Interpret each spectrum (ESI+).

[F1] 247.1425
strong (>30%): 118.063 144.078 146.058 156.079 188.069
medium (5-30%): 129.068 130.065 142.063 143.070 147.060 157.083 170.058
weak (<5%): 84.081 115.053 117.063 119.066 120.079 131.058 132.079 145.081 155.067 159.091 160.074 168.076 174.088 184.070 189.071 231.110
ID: The ion is C14H19N2O2+. Class: Carboxylic acids and derivatives. Retention time: 77 s.

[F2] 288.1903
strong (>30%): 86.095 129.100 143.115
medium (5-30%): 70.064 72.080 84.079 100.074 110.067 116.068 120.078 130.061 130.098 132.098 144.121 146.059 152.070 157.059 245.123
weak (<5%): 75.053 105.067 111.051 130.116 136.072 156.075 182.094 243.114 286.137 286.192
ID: Ion C13H26N3O4+, likely [M+H]+ of C13H25N3O4; structure open. Retention time: 120 s.
Possible structures for C13H25N3O4 [M+H]+ (probability): Gly-Ile-Val, CCC(C)C(NC(=O)CN)C(=O)NC(C(=O)O)C(C)C: 0.08 | Gly-Leu-Val, CC(C)CC(NC(=O)CN)C(=O)NC(C(=O)O)C(C)C: 0.05 | Leu-Gly-Val, CC(C)CC(N)C(=O)NCC(=O)NC(C(=O)O)C(C)C: 0.04 | none of these: 0.83

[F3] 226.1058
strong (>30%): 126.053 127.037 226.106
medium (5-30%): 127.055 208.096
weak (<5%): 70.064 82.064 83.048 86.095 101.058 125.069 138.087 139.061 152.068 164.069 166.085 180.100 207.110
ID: Ion C11H16NO4+, likely [M+H]+ of C11H15NO4; structure open. Retention time: 38 s.
Possible structures for C11H15NO4 [M+H]+ (probability): 5-(3-hydroxy-2-methyl-4-oxo-1-pyridinyl)pentanoic acid, Cc1c(O)c(=O)ccn1CCCCC(=O)O: 0.22 | none of these: 0.78

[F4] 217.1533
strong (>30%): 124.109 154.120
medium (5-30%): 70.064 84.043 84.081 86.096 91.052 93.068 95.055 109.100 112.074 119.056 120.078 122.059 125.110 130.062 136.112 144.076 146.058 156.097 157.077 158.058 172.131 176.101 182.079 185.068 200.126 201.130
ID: Best ion formula, uncertain: C10H21N2O3+. Class: Carboxylic acids and derivatives. Retention time: 63 s.

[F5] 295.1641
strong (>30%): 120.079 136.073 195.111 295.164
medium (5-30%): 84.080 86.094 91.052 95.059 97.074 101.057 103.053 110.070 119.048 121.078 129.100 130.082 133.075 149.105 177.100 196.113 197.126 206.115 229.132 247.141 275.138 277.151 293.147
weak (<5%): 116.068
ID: The ion is C15H23N2O4+. Retention time: 139 s.

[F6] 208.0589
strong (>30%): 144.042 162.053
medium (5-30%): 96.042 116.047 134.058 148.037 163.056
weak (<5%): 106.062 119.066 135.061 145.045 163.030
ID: Ion C10H10NO4+, likely [M+H]+ of C10H9NO4; structure open. Class: Indoles and derivatives. Retention time: 88 s.
Possible structures for C10H9NO4 [M+H]+ (probability): 2-(7-hydroxy-2-oxo-1,3-dihydroindol-3-yl)acetic acid, O=C(O)CC1C(=O)Nc2c(O)cccc21: 0.14 | 2-(6-hydroxy-2-oxo-1,3-dihydroindol-3-yl)acetic acid, O=C(O)CC1C(=O)Nc2cc(O)ccc21: 0.05 | 2-(5-hydroxy-2-oxo-1,3-dihydroindol-3-yl)acetic acid, O=C(O)CC1C(=O)Nc2ccc(O)cc21 (in silico): 0.03 | none of these: 0.78

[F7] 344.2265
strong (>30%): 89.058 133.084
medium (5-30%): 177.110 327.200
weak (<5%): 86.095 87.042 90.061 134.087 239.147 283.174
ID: [M+NH4]+ of C14H30O8: heptaethylene glycol, OCCOCCOCCOCCOCCOCCOCCO. Class: Organooxygen compounds. Retention time: 148 s.
Possible structures for C14H30O8 [M+NH4]+ (probability): heptaethylene glycol, OCCOCCOCCOCCOCCOCCOCCO: 0.96 | none of these: 0.04

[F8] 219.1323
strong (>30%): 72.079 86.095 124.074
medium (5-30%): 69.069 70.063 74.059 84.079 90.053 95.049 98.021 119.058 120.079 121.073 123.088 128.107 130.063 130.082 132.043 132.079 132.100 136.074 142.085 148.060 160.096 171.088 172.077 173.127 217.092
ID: Ion C9H19N2O4+, likely [M+H]+ of C9H18N2O4; structure open. Class: Carboxylic acids and derivatives. Retention time: 30 s.
Possible structures for C9H18N2O4 [M+H]+ (probability): Serylleucine, CC(C)CC(NC(=O)C(N)CO)C(=O)O: 0.07 | Ser-Ile, CCC(C)C(NC(=O)C(N)CO)C(=O)O: 0.07 | none of these: 0.86

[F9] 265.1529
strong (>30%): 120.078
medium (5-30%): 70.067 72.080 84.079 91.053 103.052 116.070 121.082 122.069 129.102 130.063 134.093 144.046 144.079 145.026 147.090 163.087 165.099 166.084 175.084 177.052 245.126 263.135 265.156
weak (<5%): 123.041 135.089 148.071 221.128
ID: Ion C14H21N2O3+, likely [M+H]+ of C14H20N2O3; structure open. Class: Carboxylic acids and derivatives. Retention time: 121 s.
Possible structures for C14H20N2O3 [M+H]+ (probability): Phenylalanylvaline, CC(C)C(NC(=O)C(N)Cc1ccccc1)C(=O)O: 0.17 | Valylphenylalanine, CC(C)C(N)C(=O)NC(Cc1ccccc1)C(=O)O: 0.04 | none of these: 0.79

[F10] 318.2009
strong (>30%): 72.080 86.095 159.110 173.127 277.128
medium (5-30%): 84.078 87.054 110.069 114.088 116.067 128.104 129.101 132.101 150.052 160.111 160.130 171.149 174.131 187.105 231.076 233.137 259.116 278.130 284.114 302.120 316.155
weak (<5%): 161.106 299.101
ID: Ion C14H28N3O5+, likely [M+H]+ of C14H27N3O5; structure open. Class: Carboxylic acids and derivatives. Retention time: 121 s.
Possible structures for C14H27N3O5 [M+H]+ (probability): Ser-Val-Leu, CC(C)CC(NC(=O)C(NC(=O)C(N)CO)C(C)C)C(=O)O: 0.08 | Ser-Val-Ile, CCC(C)C(NC(=O)C(NC(=O)C(N)CO)C(C)C)C(=O)O: 0.05 | Ser-Leu-Val, CC(C)CC(NC(=O)C(N)CO)C(=O)NC(C(=O)O)C(C)C: 0.03 | none of these: 0.84

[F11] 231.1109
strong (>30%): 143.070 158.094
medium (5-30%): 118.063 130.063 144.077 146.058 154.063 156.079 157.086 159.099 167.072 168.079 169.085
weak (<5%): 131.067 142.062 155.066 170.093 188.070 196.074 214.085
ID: C13H14N2O2, seen as [M+H]+. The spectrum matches Tetrahydroharman-3-carboxylic acid, CC1NC(C(=O)O)Cc2c1[nH]c1ccccc21 (MSI level 2). Belongs to Alkaloids and derivatives / Harmala alkaloids. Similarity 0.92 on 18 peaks. Retention time: 135 s.

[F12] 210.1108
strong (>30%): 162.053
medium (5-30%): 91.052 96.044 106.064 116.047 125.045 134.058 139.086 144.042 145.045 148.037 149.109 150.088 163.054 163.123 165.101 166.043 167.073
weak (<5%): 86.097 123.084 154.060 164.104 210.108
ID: The ion is C11H16NO3+. Retention time: 116 s.

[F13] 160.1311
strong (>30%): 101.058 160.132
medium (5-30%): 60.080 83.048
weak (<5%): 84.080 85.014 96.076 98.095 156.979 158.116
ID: The ion is C8H18NO2+. Retention time: 16 s.

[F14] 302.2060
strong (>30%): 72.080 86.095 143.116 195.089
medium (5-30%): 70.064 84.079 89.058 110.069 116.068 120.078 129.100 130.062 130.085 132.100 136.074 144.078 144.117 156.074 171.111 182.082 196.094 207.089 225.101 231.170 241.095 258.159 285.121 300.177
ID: Ion C14H28N3O4+, likely [M+H]+ of C14H27N3O4; structure open. Retention time: 136 s.
Possible structures for C14H27N3O4 [M+H]+ (probability): Ala-Val-Leu, CC(C)CC(NC(=O)C(NC(=O)C(C)N)C(C)C)C(=O)O: 0.18 | Ala-Val-Ile, CCC(C)C(NC(=O)C(NC(=O)C(C)N)C(C)C)C(=O)O: 0.11 | none of these: 0.71

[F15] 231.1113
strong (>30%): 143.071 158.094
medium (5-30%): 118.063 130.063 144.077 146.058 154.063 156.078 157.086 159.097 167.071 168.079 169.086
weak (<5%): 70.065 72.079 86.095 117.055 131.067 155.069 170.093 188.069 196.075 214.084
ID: Level 2: Tetrahydroharman-3-carboxylic acid | C13H14N2O2 | [M+H]+ | CC1NC(C(=O)O)Cc2c1[nH]c1ccccc21. (Alkaloids and derivatives > Harmala alkaloids). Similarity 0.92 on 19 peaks. Retention time: 100 s.

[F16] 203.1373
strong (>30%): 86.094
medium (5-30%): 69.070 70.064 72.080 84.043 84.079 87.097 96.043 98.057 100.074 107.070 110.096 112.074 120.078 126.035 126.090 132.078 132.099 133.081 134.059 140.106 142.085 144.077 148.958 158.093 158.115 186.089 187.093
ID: The ion is C9H19N2O3+. Retention time: 25 s.

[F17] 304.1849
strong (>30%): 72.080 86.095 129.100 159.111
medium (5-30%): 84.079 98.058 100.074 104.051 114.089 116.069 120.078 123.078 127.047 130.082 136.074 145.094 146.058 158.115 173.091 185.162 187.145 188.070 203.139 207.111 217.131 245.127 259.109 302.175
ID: Ion C13H26N3O5+, likely [M+H]+ of C13H25N3O5; structure open. Retention time: 52 s.

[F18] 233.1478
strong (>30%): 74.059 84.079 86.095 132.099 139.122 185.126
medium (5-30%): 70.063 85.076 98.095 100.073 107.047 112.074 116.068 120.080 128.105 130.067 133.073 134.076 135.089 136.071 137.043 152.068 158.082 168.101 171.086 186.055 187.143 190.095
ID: Ion C10H21N2O4+, likely [M+H]+ of C10H20N2O4; structure open. Class: Carboxylic acids and derivatives. Retention time: 27 s.
Possible structures for C10H20N2O4 [M+H]+ (probability): Threonylleucine, CC(C)CC(NC(=O)C(N)C(C)O)C(=O)O: 0.06 | Thr-Ile, CCC(C)C(NC(=O)C(N)C(C)O)C(=O)O: 0.05 | none of these: 0.89

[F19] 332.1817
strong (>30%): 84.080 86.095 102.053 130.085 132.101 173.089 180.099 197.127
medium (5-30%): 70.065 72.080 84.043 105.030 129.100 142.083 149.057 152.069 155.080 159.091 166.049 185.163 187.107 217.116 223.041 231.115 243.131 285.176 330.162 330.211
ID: Ion C14H26N3O6+, likely [M+H]+ of C14H25N3O6; structure open. Retention time: 56 s.
Possible structures for C14H25N3O6 [M+H]+ (probability): Glu-Ala-Ile, CCC(C)C(NC(=O)C(C)NC(=O)C(N)CCC(=O)O)C(=O)O: 0.08 | Glu-Ala-Leu, CC(C)CC(NC(=O)C(C)NC(=O)C(N)CCC(=O)O)C(=O)O: 0.03 | none of these: 0.89

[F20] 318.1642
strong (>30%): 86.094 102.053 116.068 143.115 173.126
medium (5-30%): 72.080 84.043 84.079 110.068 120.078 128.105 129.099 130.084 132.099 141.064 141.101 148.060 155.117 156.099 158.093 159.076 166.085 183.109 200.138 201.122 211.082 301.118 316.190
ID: Ion C13H24N3O6+, likely [M+H]+ of C13H23N3O6; structure open. Retention time: 37 s.

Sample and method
Organism or sample type: Homo sapiens
MS platform: maXis
Material: homogenized human fecal material
Method: positive polarity, maXis Q-TOF
Data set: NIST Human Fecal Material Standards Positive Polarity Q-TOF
